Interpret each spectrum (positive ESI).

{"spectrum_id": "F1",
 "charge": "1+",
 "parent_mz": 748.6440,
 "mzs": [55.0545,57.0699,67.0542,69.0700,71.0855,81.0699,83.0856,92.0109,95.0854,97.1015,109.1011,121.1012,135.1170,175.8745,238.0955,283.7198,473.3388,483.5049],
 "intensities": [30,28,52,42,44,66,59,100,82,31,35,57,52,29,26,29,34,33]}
Best ion formula, uncertain: C46H86NO6+. Retention 23.0 min. Energy setting: 30.
Annotated peaks: 135.1170: C10H15+; 121.1012: C9H13+; 109.1011: C8H13+; 97.1015: C7H13+; 95.0854: C7H11+; 83.0856: C6H11+; 81.0699: C6H9+; 71.0855: C5H11+; 69.0700: C5H9+; 67.0542: C5H7+; 57.0699: C4H9+; 55.0545: C4H7+

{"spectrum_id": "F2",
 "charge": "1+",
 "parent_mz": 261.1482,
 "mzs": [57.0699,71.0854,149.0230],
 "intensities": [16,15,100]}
The ion is C16H21O3+. Retention 23.0 min. Energy setting: 30.
Annotated peaks: 149.0230: C8H5O3+; 71.0854: C5H11+; 57.0699: C4H9+

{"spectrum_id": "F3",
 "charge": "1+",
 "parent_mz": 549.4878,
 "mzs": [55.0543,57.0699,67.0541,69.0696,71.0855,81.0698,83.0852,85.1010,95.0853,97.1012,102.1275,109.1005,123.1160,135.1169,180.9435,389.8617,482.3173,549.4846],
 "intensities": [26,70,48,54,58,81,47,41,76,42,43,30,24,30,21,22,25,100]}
Likely formula C35H66O5 ([M+H-H2O]+, ion C35H65O4+). Retention 23.1 min. Energy setting: 30.
Annotated peaks: 549.4846: C35H65O4+ (precursor); 135.1169: C10H15+; 123.1160: C9H15+; 109.1005: C8H13+; 97.1012: C7H13+; 95.0853: C7H11+; 85.1010: C6H13+; 83.0852: C6H11+; 81.0698: C6H9+; 71.0855: C5H11+; 69.0696: C5H9+; 67.0541: C5H7+; 57.0699: C4H9+; 55.0543: C4H7+

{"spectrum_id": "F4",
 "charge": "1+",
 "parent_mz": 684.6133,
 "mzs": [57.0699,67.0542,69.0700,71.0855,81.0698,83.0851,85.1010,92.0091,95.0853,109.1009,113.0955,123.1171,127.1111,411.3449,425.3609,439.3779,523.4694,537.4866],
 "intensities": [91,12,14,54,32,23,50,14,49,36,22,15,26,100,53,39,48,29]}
triacylglycerol; TG 38:0; C41H78O6; [M+NH4]+. Retention 23.1 min. Energy setting: 30.
Annotated peaks: 537.4866: C34H65O4+; 523.4694: C33H63O4+; 439.3779: C27H51O4+; 425.3609: C26H49O4+; 411.3449: C25H47O4+; 127.1111: C8H15O+; 123.1171: C9H15+; 113.0955: C7H13O+; 109.1009: C8H13+; 95.0853: C7H11+; 85.1010: C6H13+; 83.0851: C6H11+; 81.0698: C6H9+; 71.0855: C5H11+; 69.0700: C5H9+; 67.0542: C5H7+; 57.0699: C4H9+

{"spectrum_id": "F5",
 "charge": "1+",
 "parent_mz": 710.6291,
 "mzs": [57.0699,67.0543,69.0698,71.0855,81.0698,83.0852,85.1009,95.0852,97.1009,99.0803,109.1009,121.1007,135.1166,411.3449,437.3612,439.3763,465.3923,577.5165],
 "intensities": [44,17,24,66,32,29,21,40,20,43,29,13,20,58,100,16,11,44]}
Lipid: TG 40:1 (C43H80O6, [M+NH4]+). Retention 23.1 min. Energy setting: 30.
Annotated peaks: 577.5165: C37H69O4+; 465.3923: C29H53O4+; 439.3763: C27H51O4+; 437.3612: C27H49O4+; 411.3449: C25H47O4+; 135.1166: C10H15+; 121.1007: C9H13+; 109.1009: C8H13+; 99.0803: C6H11O+; 97.1009: C7H13+; 95.0852: C7H11+; 85.1009: C6H13+; 83.0852: C6H11+; 81.0698: C6H9+; 71.0855: C5H11+; 69.0698: C5H9+; 67.0543: C5H7+; 57.0699: C4H9+

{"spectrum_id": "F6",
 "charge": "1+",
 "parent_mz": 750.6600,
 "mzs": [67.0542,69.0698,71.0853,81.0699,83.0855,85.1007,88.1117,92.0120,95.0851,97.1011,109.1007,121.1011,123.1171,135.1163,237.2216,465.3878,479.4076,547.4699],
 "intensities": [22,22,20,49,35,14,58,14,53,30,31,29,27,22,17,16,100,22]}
The ion is C46H88NO6+. Retention 23.1 min. Energy setting: 30.
Annotated peaks: 547.4699: C35H63O4+; 479.4076: C30H55O4+; 237.2216: C16H29O+; 135.1163: C10H15+; 123.1171: C9H15+; 121.1011: C9H13+; 109.1007: C8H13+; 97.1011: C7H13+; 95.0851: C7H11+; 85.1007: C6H13+; 83.0855: C6H11+; 81.0699: C6H9+; 71.0853: C5H11+; 69.0698: C5H9+; 67.0542: C5H7+

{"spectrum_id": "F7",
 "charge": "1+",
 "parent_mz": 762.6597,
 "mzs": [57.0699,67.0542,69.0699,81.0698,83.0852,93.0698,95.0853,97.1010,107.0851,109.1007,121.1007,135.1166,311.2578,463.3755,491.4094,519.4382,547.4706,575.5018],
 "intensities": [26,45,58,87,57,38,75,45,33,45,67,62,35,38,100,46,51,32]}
Lipid: TG 44:3 (C47H84O6, [M+NH4]+). Retention 23.1 min. Energy setting: 30.
Annotated peaks: 575.5018: C37H67O4+; 547.4706: C35H63O4+; 519.4382: C33H59O4+; 491.4094: C31H55O4+; 463.3755: C29H51O4+; 311.2578: C19H35O3+; 135.1166: C10H15+; 121.1007: C9H13+; 109.1007: C8H13+; 107.0851: C8H11+; 97.1010: C7H13+; 95.0853: C7H11+; 93.0698: C7H9+; 83.0852: C6H11+; 81.0698: C6H9+; 69.0699: C5H9+; 67.0542: C5H7+; 57.0699: C4H9+

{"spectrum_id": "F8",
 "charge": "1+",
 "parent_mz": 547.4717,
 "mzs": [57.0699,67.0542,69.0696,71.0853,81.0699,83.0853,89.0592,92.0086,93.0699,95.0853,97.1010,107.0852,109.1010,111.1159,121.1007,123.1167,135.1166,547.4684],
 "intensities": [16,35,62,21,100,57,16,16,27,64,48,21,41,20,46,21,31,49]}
The ion is C35H63O4+. Likely class: Glycerolipids. Retention 23.1 min. Energy setting: 30.
Annotated peaks: 547.4684: C35H63O4+ (precursor); 135.1166: C10H15+; 123.1167: C9H15+; 121.1007: C9H13+; 111.1159: C8H15+; 109.1010: C8H13+; 107.0852: C8H11+; 97.1010: C7H13+; 95.0853: C7H11+; 93.0699: C7H9+; 83.0853: C6H11+; 81.0699: C6H9+; 71.0853: C5H11+; 69.0696: C5H9+; 67.0542: C5H7+; 57.0699: C4H9+

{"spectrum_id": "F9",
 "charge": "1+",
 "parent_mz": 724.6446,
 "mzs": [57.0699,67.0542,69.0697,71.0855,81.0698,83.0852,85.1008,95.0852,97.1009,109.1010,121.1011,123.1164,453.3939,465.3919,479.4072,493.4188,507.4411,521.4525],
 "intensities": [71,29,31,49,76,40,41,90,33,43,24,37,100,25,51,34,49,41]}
Lipid: TG 41:1 (C44H82O6, [M+NH4]+). Retention 23.1 min. Energy setting: 30.
Annotated peaks: 507.4411: C32H59O4+; 479.4072: C30H55O4+; 465.3919: C29H53O4+; 453.3939: C28H53O4+; 123.1164: C9H15+; 121.1011: C9H13+; 109.1010: C8H13+; 97.1009: C7H13+; 95.0852: C7H11+; 85.1008: C6H13+; 83.0852: C6H11+; 81.0698: C6H9+; 71.0855: C5H11+; 69.0697: C5H9+; 67.0542: C5H7+; 57.0699: C4H9+

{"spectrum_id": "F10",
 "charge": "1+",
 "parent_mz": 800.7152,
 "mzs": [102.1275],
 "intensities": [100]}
No annotation. Retention 23.1 min. Energy setting: 30.

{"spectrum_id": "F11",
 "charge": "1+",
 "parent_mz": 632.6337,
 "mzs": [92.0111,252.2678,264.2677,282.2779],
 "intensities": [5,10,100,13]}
Lipid: Cer 18:1;O2/24:0 (C42H83NO3, [M+H-H2O]+). Retention 23.2 min. Energy setting: 30.
Annotated peaks: 282.2779: C18H36NO+; 264.2677: C18H34N+; 252.2678: C17H34N+

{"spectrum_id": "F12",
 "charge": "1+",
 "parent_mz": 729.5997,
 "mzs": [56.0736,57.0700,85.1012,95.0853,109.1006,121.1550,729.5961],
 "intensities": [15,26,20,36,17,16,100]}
Best ion formula, uncertain: C44H82NaO6+. Retention 23.2 min. Energy setting: 30.
Annotated peaks: 729.5961: C44H82NaO6+ (precursor); 109.1006: C8H13+; 95.0853: C7H11+; 85.1012: C6H13+; 57.0700: C4H9+

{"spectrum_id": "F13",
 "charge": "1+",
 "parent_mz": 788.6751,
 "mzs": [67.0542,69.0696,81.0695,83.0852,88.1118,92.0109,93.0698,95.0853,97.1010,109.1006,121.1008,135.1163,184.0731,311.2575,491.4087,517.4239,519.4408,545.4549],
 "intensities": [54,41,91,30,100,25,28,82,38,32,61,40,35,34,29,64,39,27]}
Level 4: C49H90NO6+. Retention 23.2 min. Energy setting: 30.
Annotated peaks: 545.4549: C35H61O4+; 519.4408: C33H59O4+; 517.4239: C33H57O4+; 491.4087: C31H55O4+; 311.2575: C19H35O3+; 184.0731: C9H12O4+•; 135.1163: C10H15+; 121.1008: C9H13+; 109.1006: C8H13+; 97.1010: C7H13+; 95.0853: C7H11+; 93.0698: C7H9+; 88.1118: C5H14N+; 83.0852: C6H11+; 81.0695: C6H9+; 69.0696: C5H9+; 67.0542: C5H7+

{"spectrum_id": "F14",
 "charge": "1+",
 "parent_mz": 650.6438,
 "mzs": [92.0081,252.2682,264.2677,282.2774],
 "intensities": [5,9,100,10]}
Level 3: Cer 18:1;O2/24:0 | C42H83NO3 | [M+H]+. Retention 23.2 min. Energy setting: 30.
Annotated peaks: 264.2677: C18H34N+; 252.2682: C17H34N+

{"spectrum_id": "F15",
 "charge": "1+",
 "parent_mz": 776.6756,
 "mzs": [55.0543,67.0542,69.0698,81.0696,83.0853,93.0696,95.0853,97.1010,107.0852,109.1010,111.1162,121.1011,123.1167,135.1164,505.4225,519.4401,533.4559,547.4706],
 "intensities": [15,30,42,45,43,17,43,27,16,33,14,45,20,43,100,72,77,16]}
Level 3: TG 45:3 | C48H86O6 | [M+NH4]+. Retention 23.2 min. Energy setting: 30.
Annotated peaks: 547.4706: C35H63O4+; 533.4559: C34H61O4+; 519.4401: C33H59O4+; 505.4225: C32H57O4+; 135.1164: C10H15+; 123.1167: C9H15+; 121.1011: C9H13+; 111.1162: C8H15+; 109.1010: C8H13+; 107.0852: C8H11+; 97.1010: C7H13+; 95.0853: C7H11+; 93.0696: C7H9+; 83.0853: C6H11+; 81.0696: C6H9+; 69.0698: C5H9+; 67.0542: C5H7+; 55.0543: C4H7+

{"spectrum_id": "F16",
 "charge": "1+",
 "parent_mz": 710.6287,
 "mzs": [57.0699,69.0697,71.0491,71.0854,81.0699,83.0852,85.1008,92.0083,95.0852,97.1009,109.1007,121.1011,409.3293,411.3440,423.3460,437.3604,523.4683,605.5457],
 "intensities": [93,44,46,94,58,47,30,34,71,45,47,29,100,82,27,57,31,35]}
The ion is C43H84NO6+. Retention 23.2 min. Energy setting: 30.
Annotated peaks: 437.3604: C27H49O4+; 423.3460: C26H47O4+; 409.3293: C25H45O4+; 121.1011: C9H13+; 109.1007: C8H13+; 97.1009: C7H13+; 95.0852: C7H11+; 85.1008: C6H13+; 83.0852: C6H11+; 81.0699: C6H9+; 71.0854: C5H11+; 71.0491: C4H7O+; 69.0697: C5H9+; 57.0699: C4H9+

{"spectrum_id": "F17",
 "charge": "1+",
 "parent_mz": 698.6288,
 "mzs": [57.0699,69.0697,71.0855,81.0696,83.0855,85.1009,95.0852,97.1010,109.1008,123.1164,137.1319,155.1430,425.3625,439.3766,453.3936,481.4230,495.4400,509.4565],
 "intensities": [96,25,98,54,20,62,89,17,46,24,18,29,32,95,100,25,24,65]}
triacylglycerol; TG 39:0; C42H80O6; [M+NH4]+. Retention 23.2 min. Energy setting: 30.
Annotated peaks: 509.4565: C32H61O4+; 495.4400: C31H59O4+; 481.4230: C30H57O4+; 453.3936: C28H53O4+; 439.3766: C27H51O4+; 425.3625: C26H49O4+; 155.1430: C10H19O+; 137.1319: C10H17+; 123.1164: C9H15+; 109.1008: C8H13+; 97.1010: C7H13+; 95.0852: C7H11+; 85.1009: C6H13+; 83.0855: C6H11+; 81.0696: C6H9+; 71.0855: C5H11+; 69.0697: C5H9+; 57.0699: C4H9+

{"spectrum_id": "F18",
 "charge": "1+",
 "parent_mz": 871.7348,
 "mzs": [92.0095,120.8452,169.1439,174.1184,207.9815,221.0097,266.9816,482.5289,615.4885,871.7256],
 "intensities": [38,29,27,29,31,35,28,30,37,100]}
Not annotated. Retention 23.3 min. Energy setting: 30.

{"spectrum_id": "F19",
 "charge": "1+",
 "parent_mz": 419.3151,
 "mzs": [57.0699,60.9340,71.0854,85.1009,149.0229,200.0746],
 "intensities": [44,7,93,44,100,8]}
The ion is C26H43O4+. Retention 23.3 min. Energy setting: 30.
Annotated peaks: 149.0229: C8H5O3+; 85.1009: C6H13+; 71.0854: C5H11+; 57.0699: C4H9+

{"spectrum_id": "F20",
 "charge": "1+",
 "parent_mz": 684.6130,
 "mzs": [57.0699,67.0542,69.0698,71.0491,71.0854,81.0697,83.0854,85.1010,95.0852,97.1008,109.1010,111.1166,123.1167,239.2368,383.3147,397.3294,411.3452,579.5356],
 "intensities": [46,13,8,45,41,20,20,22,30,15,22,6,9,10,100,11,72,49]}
The ion is C41H82NO6+. Retention 23.3 min. Energy setting: 30.
Annotated peaks: 579.5356: C40H69NO+•; 411.3452: C25H47O4+; 397.3294: C24H45O4+; 383.3147: C23H43O4+; 239.2368: C16H31O+; 123.1167: C9H15+; 111.1166: C8H15+; 109.1010: C8H13+; 97.1008: C7H13+; 95.0852: C7H11+; 85.1010: C6H13+; 83.0854: C6H11+; 81.0697: C6H9+; 71.0854: C5H11+; 71.0491: C4H7O+; 69.0698: C5H9+; 67.0542: C5H7+; 57.0699: C4H9+

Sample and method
Sample origin: Mus musculus
Acquired on: Thermo Q Exactive Orbitrap
Preparation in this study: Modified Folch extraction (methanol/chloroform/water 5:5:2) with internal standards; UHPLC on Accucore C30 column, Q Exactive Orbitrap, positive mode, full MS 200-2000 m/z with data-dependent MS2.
Sample metadata: strain: 3T3-L1; material: differentiated adipocytes (cultured cells); genotype: wild type; dose: 100 uM; treatment: odd-chain fatty acid mix (FA 15:0, FA 17:0); time: 96 h
Study: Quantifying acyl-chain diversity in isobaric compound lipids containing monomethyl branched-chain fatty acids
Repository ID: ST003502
